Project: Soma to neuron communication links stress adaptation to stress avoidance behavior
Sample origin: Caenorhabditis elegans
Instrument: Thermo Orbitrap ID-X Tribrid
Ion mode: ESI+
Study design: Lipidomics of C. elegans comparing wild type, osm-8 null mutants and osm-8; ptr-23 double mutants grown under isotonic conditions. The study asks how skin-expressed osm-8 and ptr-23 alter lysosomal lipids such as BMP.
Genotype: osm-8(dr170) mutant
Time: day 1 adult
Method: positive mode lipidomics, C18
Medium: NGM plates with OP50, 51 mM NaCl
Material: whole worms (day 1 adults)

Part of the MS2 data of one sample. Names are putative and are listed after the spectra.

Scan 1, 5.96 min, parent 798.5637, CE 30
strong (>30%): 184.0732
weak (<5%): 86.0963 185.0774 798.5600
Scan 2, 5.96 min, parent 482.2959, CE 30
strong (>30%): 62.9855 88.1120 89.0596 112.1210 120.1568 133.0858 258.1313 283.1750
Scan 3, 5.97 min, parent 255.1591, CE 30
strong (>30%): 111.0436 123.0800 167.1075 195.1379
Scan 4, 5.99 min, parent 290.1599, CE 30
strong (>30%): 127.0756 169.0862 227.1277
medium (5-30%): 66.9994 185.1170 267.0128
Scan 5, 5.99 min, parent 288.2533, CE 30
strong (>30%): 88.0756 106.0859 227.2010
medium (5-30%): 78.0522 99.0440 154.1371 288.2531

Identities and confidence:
1 (798.5637): Lipid PC 36:4;O (C44H80NO9P, [M+H]+); chains and positions are not fixed.
Peak assignments: 798.5600 C44H81NO9P+ (precursor); 184.0732 C5H15NO4P+
2 (482.2959): Ion formula C22H44NO10+; adduct and structure open.
Peak assignments: 283.1750 C12H27O7+; 133.0858 C6H13O3+; 89.0596 C4H9O2+; 88.1120 C5H14N+
3 (255.1591): Ion formula C14H23O4+; adduct and structure open.
Peak assignments: 195.1379 C12H19O2+ (C2H4O2 lost); 123.0800 C8H11O+; 111.0436 C6H7O2+
Possible structures for C14H22O4 [M+H]+ (probability): CCOC1CC2C(=O)CC(C)(C)CC12OC(C)=O: 0.18; other: 0.82
4 (290.1599): Ion C13H24NO6+, likely [M+NH4]+ of C13H20O6; structure open.
Peak assignments: 227.1277 C12H19O4+ (CH5NO2 lost); 185.1170 C10H17O3+; 169.0862 C9H13O3+; 127.0756 C7H11O2+
5 (288.2533): [M+H]+ of C16H33NO3: Lauryl diethanolamide, CCCCCCCCCCCC(=O)N(CCO)CCO, or an isomer much like it. Class: Fatty Acyls.
Peak assignments: 288.2531 C16H34NO3+ (precursor); 227.2010 C14H27O2+ (C2H7NO lost); 106.0859 C4H12NO2+; 99.0440 C5H7O2+; 88.0756 C4H10NO+
Possible structures for C16H33NO3 [M+H]+ (probability): Lauryl diethanolamide, CCCCCCCCCCCC(=O)N(CCO)CCO: 0.16; other: 0.84
